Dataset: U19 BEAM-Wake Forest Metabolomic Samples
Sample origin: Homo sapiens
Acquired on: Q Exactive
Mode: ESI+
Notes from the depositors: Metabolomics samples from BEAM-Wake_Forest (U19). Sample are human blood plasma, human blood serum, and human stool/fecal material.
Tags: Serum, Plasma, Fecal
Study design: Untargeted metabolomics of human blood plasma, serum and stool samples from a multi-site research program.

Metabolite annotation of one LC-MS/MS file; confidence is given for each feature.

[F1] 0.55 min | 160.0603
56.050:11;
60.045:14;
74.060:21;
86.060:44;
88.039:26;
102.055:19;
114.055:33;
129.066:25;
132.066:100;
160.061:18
The ion is C6H10NO4+. Possibly formed in the source.
Peak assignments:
  56.050: C3H6N+
  60.045: C2H6NO+
  74.060: C3H8NO+ (C3H2O3 lost)
  86.060: C4H8NO+ (C2H2O3 lost)
  88.039: C3H6NO2+ (C3H4O2 lost)
  102.055: C4H8NO2+ (C2H2O2 lost)
  114.055: C5H8NO2+ (CH2O2 lost)
  132.066: C5H10NO3+ (CO lost)
  160.061: C6H10NO4+ precursor

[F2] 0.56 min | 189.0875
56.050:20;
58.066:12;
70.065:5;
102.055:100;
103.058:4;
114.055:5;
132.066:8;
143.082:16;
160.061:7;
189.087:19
The ion is C7H13N2O4+. Possibly formed in the source.
Peak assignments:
  56.050: C3H6N+
  58.066: C3H8N+
  70.065: C4H8N+
  102.055: C4H8NO2+ (C3H5NO2 lost)
  114.055: C5H8NO2+ (C2H5NO2 lost)
  132.066: C5H10NO3+ (C2H3NO lost)
  143.082: C6H11N2O2+ (CH2O2 lost)
  160.061: C6H10NO4+ (CH3N lost)
  189.087: C7H13N2O4+ precursor

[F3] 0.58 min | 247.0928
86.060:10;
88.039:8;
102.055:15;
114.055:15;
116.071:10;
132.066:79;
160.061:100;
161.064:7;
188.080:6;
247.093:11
The ion is C9H15N2O6+.
Peak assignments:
  86.060: C4H8NO+
  88.039: C3H6NO2+
  102.055: C4H8NO2+
  114.055: C5H8NO2+
  116.071: C5H10NO2+
  132.066: C5H10NO3+
  160.061: C6H10NO4+ (C3H5NO2 lost)
  247.093: C9H15N2O6+ precursor
Possible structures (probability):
  O=C(O)CN(CO)CCN(CC(=O)O)CC(=O)O as [M+H-H2O]+: 0.17
  C=[N+](CCN(CC(=O)O)CC(=O)O)CC(=O)O as [M]+: 0.06
  something else: 0.77

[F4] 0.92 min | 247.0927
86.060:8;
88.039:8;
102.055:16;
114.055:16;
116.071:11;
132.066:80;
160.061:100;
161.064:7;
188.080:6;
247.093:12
The ion is C9H15N2O6+.
Peak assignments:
  86.060: C4H8NO+
  88.039: C3H6NO2+
  102.055: C4H8NO2+
  114.055: C5H8NO2+
  116.071: C5H10NO2+
  132.066: C5H10NO3+
  160.061: C6H10NO4+ (C3H5NO2 lost)
  247.093: C9H15N2O6+ precursor
Possible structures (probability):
  O=C(O)CN(CO)CCN(CC(=O)O)CC(=O)O as [M+H-H2O]+: 0.17
  C=[N+](CCN(CC(=O)O)CC(=O)O)CC(=O)O as [M]+: 0.06
  something else: 0.77

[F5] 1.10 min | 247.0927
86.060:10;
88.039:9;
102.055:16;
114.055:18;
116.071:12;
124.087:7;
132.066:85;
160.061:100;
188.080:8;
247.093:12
The ion is C9H15N2O6+.
Peak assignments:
  86.060: C4H8NO+
  88.039: C3H6NO2+
  102.055: C4H8NO2+
  114.055: C5H8NO2+
  116.071: C5H10NO2+
  132.066: C5H10NO3+
  160.061: C6H10NO4+ (C3H5NO2 lost)
  247.093: C9H15N2O6+ precursor
Possible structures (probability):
  O=C(O)CN(CO)CCN(CC(=O)O)CC(=O)O as [M+H-H2O]+: 0.17
  C=[N+](CCN(CC(=O)O)CC(=O)O)CC(=O)O as [M]+: 0.06
  something else: 0.77

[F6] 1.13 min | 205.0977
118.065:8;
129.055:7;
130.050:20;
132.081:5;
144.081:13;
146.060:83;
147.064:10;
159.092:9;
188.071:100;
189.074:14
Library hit: Tryptophan; C11H12N2O2; [M+H]+; NC(Cc1c[nH]c2ccccc12)C(=O)O. The spectrum does not separate it from O=C(O)CNCc1c[nH]c2ccccc12.
Peak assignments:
  118.065: C8H8N+ (C3H5NO2 lost)
  132.081: C9H10N+ (C2H3NO2 lost)
  144.081: C10H10N+ (CH3NO2 lost)
  146.060: C9H8NO+ (C2H5NO lost)
  159.092: C10H11N2+ (CH2O2 lost)
  188.071: C11H10NO2+ (NH3 lost)

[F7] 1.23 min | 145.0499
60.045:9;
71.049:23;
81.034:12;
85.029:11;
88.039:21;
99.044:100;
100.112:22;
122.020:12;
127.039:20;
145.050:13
The ion is C6H9O4+.
Peak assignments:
  71.049: C4H7O+ (C2H2O3 lost)
  81.034: C5H5O+ (CH2O2 + H2O lost)
  85.029: C4H5O2+ (C2H4O2 lost)
  99.044: C5H7O2+ (CH2O2 lost)
  127.039: C6H7O3+ (H2O lost)
  145.050: C6H9O4+ precursor

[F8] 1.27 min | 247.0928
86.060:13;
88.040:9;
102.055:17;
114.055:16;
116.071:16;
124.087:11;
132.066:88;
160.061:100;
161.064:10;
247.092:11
The ion is C9H15N2O6+.
Peak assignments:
  86.060: C4H8NO+
  88.040: C3H6NO2+
  102.055: C4H8NO2+
  114.055: C5H8NO2+
  116.071: C5H10NO2+
  132.066: C5H10NO3+
  160.061: C6H10NO4+ (C3H5NO2 lost)
  247.092: C9H15N2O6+ precursor
Possible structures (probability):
  O=C(O)CN(CO)CCN(CC(=O)O)CC(=O)O as [M+H-H2O]+: 0.17
  C=[N+](CCN(CC(=O)O)CC(=O)O)CC(=O)O as [M]+: 0.06
  something else: 0.77

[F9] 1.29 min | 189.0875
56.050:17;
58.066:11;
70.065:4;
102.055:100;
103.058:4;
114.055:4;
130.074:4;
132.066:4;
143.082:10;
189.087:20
The ion is C7H13N2O4+. Class: Carboxylic acids and derivatives. Possibly formed in the source.
Peak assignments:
  56.050: C3H6N+
  58.066: C3H8N+
  70.065: C4H8N+
  102.055: C4H8NO2+ (C3H5NO2 lost)
  114.055: C5H8NO2+ (C2H5NO2 lost)
  143.082: C6H11N2O2+ (CH2O2 lost)
  189.087: C7H13N2O4+ precursor

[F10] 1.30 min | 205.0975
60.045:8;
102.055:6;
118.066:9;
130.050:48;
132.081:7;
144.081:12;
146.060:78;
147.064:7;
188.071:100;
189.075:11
Best structure, with high confidence: Tryptophan, NC(Cc1c[nH]c2ccccc12)C(=O)O (C11H12N2O2, [M+H]+).
Peak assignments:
  60.045: C2H6NO+
  102.055: C4H8NO2+
  118.066: C8H8N+ (piece *c1c[nH]c2ccccc12)
  132.081: C9H10N+ (piece *Cc1c[nH]c2ccccc12)
  144.081: C10H10N+ (CH3NO2 lost)
  146.060: C9H8NO+ (C2H5NO lost)
  188.071: C11H10NO2+ (NH3 lost)
Possible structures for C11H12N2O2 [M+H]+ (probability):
  Tryptophan, NC(Cc1c[nH]c2ccccc12)C(=O)O: 0.92
  something else: 0.08

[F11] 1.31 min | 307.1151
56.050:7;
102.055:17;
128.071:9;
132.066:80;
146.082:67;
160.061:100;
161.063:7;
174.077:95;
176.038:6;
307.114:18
C11H19N2O8+; most likely C11H18N2O8 as [M+H]+. No structure assigned. Class: Carboxylic acids and derivatives.
Peak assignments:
  56.050: C3H6N+
  102.055: C4H8NO2+
  128.071: C6H10NO2+
  132.066: C5H10NO3+
  146.082: C6H12NO3+
  160.061: C6H10NO4+
  174.077: C7H12NO4+
  307.114: C11H19N2O8+ precursor
Possible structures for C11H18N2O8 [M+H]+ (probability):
  CC(C(=O)O)N(CCN(CC(=O)O)CC(=O)O)CC(=O)O: 0.14
  COC(=O)CN(CCN(CC(=O)O)CC(=O)O)CC(=O)O (in silico): 0.04
  CC(CN(CC(=O)O)CC(=O)O)N(CC(=O)O)CC(=O)O: 0.03
  something else: 0.79

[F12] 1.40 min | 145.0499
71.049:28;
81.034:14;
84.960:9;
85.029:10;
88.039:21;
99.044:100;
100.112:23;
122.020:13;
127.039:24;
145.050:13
The ion is C6H9O4+.
Peak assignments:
  71.049: C4H7O+ (C2H2O3 lost)
  81.034: C5H5O+ (CH2O2 + H2O lost)
  85.029: C4H5O2+ (C2H4O2 lost)
  99.044: C5H7O2+ (CH2O2 lost)
  127.039: C6H7O3+ (H2O lost)
  145.050: C6H9O4+ precursor

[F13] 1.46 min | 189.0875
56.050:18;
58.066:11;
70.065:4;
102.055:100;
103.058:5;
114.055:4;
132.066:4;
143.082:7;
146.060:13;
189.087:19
The ion is C7H13N2O4+. Possibly formed in the source.
Peak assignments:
  56.050: C3H6N+
  58.066: C3H8N+
  70.065: C4H8N+
  102.055: C4H8NO2+ (C3H5NO2 lost)
  143.082: C6H11N2O2+ (CH2O2 lost)
  189.087: C7H13N2O4+ precursor

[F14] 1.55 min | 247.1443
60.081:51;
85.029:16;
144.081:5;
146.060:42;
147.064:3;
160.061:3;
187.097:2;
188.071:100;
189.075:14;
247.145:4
Hypaphorine, C14H18N2O2, [M+H]+, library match (level 2). SMILES C[N+](C)(C)C(Cc1c[nH]c2ccccc12)C(=O)[O-].
Peak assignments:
  60.081: C3H10N+ protonated trimethylamine
  144.081: C10H10N+
  146.060: C9H8NO+
  188.071: C11H10NO2+ (C3H9N lost)
  247.145: C14H19N2O2+ precursor

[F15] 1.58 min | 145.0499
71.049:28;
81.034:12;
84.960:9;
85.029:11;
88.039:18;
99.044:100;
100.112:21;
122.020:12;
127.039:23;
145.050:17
The ion is C6H9O4+.
Peak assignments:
  71.049: C4H7O+ (C2H2O3 lost)
  81.034: C5H5O+ (CH2O2 + H2O lost)
  85.029: C4H5O2+ (C2H4O2 lost)
  99.044: C5H7O2+ (CH2O2 lost)
  127.039: C6H7O3+ (H2O lost)
  145.050: C6H9O4+ precursor

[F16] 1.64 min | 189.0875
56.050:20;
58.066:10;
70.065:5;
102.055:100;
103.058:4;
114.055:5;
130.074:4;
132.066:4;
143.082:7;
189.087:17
The ion is C7H13N2O4+. Possibly formed in the source.
Peak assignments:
  56.050: C3H6N+
  58.066: C3H8N+
  70.065: C4H8N+
  102.055: C4H8NO2+ (C3H5NO2 lost)
  114.055: C5H8NO2+ (C2H5NO2 lost)
  132.066: C5H10NO3+ (C2H3NO lost)
  143.082: C6H11N2O2+ (CH2O2 lost)
  189.087: C7H13N2O4+ precursor

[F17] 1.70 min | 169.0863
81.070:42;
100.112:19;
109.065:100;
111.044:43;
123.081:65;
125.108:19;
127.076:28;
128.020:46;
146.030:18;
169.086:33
C9H13O3+; most likely C9H12O3 as [M+H]+. No structure assigned.
Peak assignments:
  81.070: C6H9+ (C3H4O3 lost)
  109.065: C7H9O+ (C2H4O2 lost)
  111.044: C6H7O2+ (C3H6O lost)
  123.081: C8H11O+ (CH2O2 lost)
  127.076: C7H11O2+ (C2H2O lost)
  169.086: C9H13O3+ precursor
Possible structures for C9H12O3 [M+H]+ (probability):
  3,5-dimethyl-5-(2-oxopropyl)furan-2-one, CC(=O)CC1(C)C=C(C)C(=O)O1: 0.10
  3-methyl-2-(3-oxobutyl)-2H-furan-5-one, CC(=O)CCC1OC(=O)C=C1C: 0.09
  CC(=O)CCC1=C(C)COC1=O (in silico): 0.06
  something else: 0.75

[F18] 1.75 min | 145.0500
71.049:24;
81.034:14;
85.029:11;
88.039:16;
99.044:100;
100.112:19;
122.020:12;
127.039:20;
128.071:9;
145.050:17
The ion is C6H9O4+.
Peak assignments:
  71.049: C4H7O+ (C2H2O3 lost)
  81.034: C5H5O+ (CH2O2 + H2O lost)
  85.029: C4H5O2+ (C2H4O2 lost)
  99.044: C5H7O2+ (CH2O2 lost)
  127.039: C6H7O3+ (H2O lost)
  145.050: C6H9O4+ precursor

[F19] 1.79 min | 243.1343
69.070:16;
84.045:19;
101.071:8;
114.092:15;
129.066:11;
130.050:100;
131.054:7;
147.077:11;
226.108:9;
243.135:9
C11H19N2O4+; most likely C11H18N2O4 as [M+H]+. No structure assigned. Class: Carboxylic acids and derivatives.
Peak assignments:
  69.070: C5H9+
  84.045: C4H6NO+
  101.071: C4H9N2O+
  114.092: C6H12NO+
  129.066: C5H9N2O2+
  130.050: C5H8NO3+
  147.077: C5H11N2O3+ (C6H8O lost)
  226.108: C11H16NO4+ (NH3 lost)
  243.135: C11H19N2O4+ precursor

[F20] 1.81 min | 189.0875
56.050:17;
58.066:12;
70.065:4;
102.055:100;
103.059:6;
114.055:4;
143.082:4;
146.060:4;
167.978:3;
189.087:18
The ion is C7H13N2O4+. Possibly formed in the source.
Peak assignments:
  56.050: C3H6N+
  58.066: C3H8N+
  70.065: C4H8N+
  102.055: C4H8NO2+ (C3H5NO2 lost)
  189.087: C7H13N2O4+ precursor

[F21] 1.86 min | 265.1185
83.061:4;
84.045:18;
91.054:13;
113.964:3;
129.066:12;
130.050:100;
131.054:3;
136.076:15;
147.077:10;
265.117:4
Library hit: Phenylacetylglutamine; C13H16N2O4; [M+H]+; NC(=O)CCC(NC(=O)Cc1ccccc1)C(=O)O.
Peak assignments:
  83.061: C4H7N2+
  84.045: C4H6NO+
  91.054: C7H7+ benzyl/tropylium
  129.066: C5H9N2O2+
  130.050: C5H8NO3+ (piece *C(CCC(N)=O)C(=O)O)
  136.076: C8H10NO+ (piece *NC(=O)Cc1ccccc1)
  147.077: C5H11N2O3+ (piece *NC(CCC(N)=O)C(=O)O)
  265.117: C13H17N2O4+ precursor

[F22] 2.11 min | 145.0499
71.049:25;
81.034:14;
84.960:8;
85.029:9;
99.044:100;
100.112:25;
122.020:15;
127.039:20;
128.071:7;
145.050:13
The ion is C6H9O4+.
Peak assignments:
  71.049: C4H7O+ (C2H2O3 lost)
  81.034: C5H5O+ (CH2O2 + H2O lost)
  85.029: C4H5O2+ (C2H4O2 lost)
  99.044: C5H7O2+ (CH2O2 lost)
  127.039: C6H7O3+ (H2O lost)
  145.050: C6H9O4+ precursor

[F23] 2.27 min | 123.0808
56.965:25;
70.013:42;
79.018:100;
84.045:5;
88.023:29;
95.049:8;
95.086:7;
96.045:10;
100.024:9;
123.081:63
C8H11O+; most likely C8H10O as [M+H]+. No structure assigned.
Peak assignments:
  79.018: C5H3O+ (C3H8 lost)
  95.049: C6H7O+ (C2H4 lost)
  95.086: C7H11+ (CO lost)
  123.081: C8H11O+ precursor

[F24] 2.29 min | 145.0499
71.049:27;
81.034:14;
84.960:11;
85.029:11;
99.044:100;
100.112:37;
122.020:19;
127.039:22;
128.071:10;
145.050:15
The ion is C6H9O4+.
Peak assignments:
  71.049: C4H7O+ (C2H2O3 lost)
  81.034: C5H5O+ (CH2O2 + H2O lost)
  85.029: C4H5O2+ (C2H4O2 lost)
  99.044: C5H7O2+ (CH2O2 lost)
  127.039: C6H7O3+ (H2O lost)
  145.050: C6H9O4+ precursor

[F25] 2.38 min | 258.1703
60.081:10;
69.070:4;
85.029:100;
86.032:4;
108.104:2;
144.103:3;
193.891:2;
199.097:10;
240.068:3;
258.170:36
CAR 6:1, C13H23NO4, [M+H]+; acylcarnitine by its class-specific fragments.
Peak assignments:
  60.081: C3H10N+
  69.070: C5H9+
  85.029: C4H5O2+
  199.097: C10H15O4+ (C3H9N lost)
  258.170: C13H24NO4+ precursor

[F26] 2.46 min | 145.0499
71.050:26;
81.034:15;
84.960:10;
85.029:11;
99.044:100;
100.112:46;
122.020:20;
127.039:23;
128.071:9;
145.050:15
The ion is C6H9O4+.
Peak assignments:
  71.050: C4H7O+ (C2H2O3 lost)
  81.034: C5H5O+ (CH2O2 + H2O lost)
  85.029: C4H5O2+ (C2H4O2 lost)
  99.044: C5H7O2+ (CH2O2 lost)
  127.039: C6H7O3+ (H2O lost)
  145.050: C6H9O4+ precursor

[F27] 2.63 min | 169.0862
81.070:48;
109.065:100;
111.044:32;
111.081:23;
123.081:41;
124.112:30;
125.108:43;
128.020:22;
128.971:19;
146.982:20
C9H13O3+; most likely C9H12O3 as [M+H]+. No structure assigned.
Peak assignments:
  81.070: C6H9+ (C3H4O3 lost)
  109.065: C7H9O+ (C2H4O2 lost)
  111.044: C6H7O2+ (C3H6O lost)
  111.081: C7H11O+ (C2H2O2 lost)
  123.081: C8H11O+ (CH2O2 lost)
Possible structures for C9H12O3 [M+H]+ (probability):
  3,5-dimethyl-5-(2-oxopropyl)furan-2-one, CC(=O)CC1(C)C=C(C)C(=O)O1: 0.10
  3-methyl-2-(3-oxobutyl)-2H-furan-5-one, CC(=O)CCC1OC(=O)C=C1C: 0.09
  CC(=O)CCC1=C(C)COC1=O (in silico): 0.06
  something else: 0.75

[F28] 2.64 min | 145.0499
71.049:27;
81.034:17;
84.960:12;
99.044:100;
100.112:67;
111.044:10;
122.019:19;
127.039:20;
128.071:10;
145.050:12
The ion is C6H9O4+.
Peak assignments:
  71.049: C4H7O+ (C2H2O3 lost)
  81.034: C5H5O+ (CH2O2 + H2O lost)
  99.044: C5H7O2+ (CH2O2 lost)
  127.039: C6H7O3+ (H2O lost)
  145.050: C6H9O4+ precursor

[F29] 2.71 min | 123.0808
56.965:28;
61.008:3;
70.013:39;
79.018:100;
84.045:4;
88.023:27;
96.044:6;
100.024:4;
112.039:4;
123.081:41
C8H11O+; most likely C8H10O as [M+H]+. No structure assigned.
Peak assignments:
  79.018: C5H3O+ (C3H8 lost)
  123.081: C8H11O+ precursor

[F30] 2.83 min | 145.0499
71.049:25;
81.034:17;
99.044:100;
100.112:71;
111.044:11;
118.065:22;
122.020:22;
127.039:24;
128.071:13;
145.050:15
The ion is C6H9O4+.
Peak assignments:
  71.049: C4H7O+ (C2H2O3 lost)
  81.034: C5H5O+ (CH2O2 + H2O lost)
  99.044: C5H7O2+ (CH2O2 lost)
  127.039: C6H7O3+ (H2O lost)
  145.050: C6H9O4+ precursor

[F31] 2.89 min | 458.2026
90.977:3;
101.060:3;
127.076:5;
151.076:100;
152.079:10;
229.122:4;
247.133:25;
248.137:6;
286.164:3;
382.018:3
C21H32NO10+; most likely C21H28O10 as [M+NH4]+. No structure assigned.
Peak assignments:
  127.076: C7H11O2+
  151.076: C9H11O2+
  247.133: C15H19O3+
Possible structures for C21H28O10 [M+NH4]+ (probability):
  gamma-CEHC glucuronide, Cc1c(OC2OC(C(=O)O)C(O)C(O)C2O)cc2c(c1C)OC(C)(CCC(=O)O)CC2: 0.45
  something else: 0.55

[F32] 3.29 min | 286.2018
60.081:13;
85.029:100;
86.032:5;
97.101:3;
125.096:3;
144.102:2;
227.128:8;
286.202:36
The ion is C15H28NO4+.
Peak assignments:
  60.081: C3H10N+
  85.029: C4H5O2+
  227.128: C12H19O4+ (C3H9N lost)
  286.202: C15H28NO4+ precursor

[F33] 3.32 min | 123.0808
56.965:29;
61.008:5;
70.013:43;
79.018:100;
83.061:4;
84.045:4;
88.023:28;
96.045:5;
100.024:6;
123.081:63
C8H11O+; most likely C8H10O as [M+H]+. No structure assigned.
Peak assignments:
  79.018: C5H3O+ (C3H8 lost)
  123.081: C8H11O+ precursor

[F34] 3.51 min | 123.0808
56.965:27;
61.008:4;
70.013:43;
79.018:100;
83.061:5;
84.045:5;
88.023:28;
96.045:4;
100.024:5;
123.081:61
C8H11O+; most likely C8H10O as [M+H]+. No structure assigned.
Peak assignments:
  79.018: C5H3O+ (C3H8 lost)
  123.081: C8H11O+ precursor

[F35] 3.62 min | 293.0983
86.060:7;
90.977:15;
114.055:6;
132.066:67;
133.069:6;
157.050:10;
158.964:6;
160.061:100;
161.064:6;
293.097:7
Level 2: EDTA | C10H16N2O8 | [M+H]+ | O=C(O)CN(CCN(CC(=O)O)CC(=O)O)CC(=O)O.
Peak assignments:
  86.060: C4H8NO+
  114.055: C5H8NO2+
  132.066: C5H10NO3+
  160.061: C6H10NO4+ (piece *CCN(CC(=O)O)CC(=O)O)
  293.097: C10H17N2O8+ precursor

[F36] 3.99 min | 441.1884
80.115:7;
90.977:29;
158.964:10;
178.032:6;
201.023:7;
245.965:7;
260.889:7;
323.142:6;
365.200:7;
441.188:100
Unknown.

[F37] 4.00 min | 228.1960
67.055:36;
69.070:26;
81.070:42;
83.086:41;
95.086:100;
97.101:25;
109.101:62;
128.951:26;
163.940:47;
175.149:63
The ion is C13H26NO2+.
Peak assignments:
  67.055: C5H7+
  69.070: C5H9+
  81.070: C6H9+
  83.086: C6H11+
  95.086: C7H11+
  97.101: C7H13+
  109.101: C8H13+
  175.149: C13H19+ (2 H2O + NH3 lost)

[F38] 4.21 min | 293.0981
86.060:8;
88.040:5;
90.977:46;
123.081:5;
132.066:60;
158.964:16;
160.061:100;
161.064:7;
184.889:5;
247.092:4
Best structure, with high confidence: EDTA, O=C(O)CN(CCN(CC(=O)O)CC(=O)O)CC(=O)O (C10H16N2O8, [M+H]+).
Peak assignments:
  86.060: C4H8NO+
  88.040: C3H6NO2+
  123.081: C8H11O+
  132.066: C5H10NO3+
  160.061: C6H10NO4+ (piece *CCN(CC(=O)O)CC(=O)O)
  247.092: C9H15N2O6+ (CH2O2 lost)
Possible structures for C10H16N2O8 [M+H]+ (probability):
  EDTA, O=C(O)CN(CCN(CC(=O)O)CC(=O)O)CC(=O)O: 0.92
  something else: 0.08
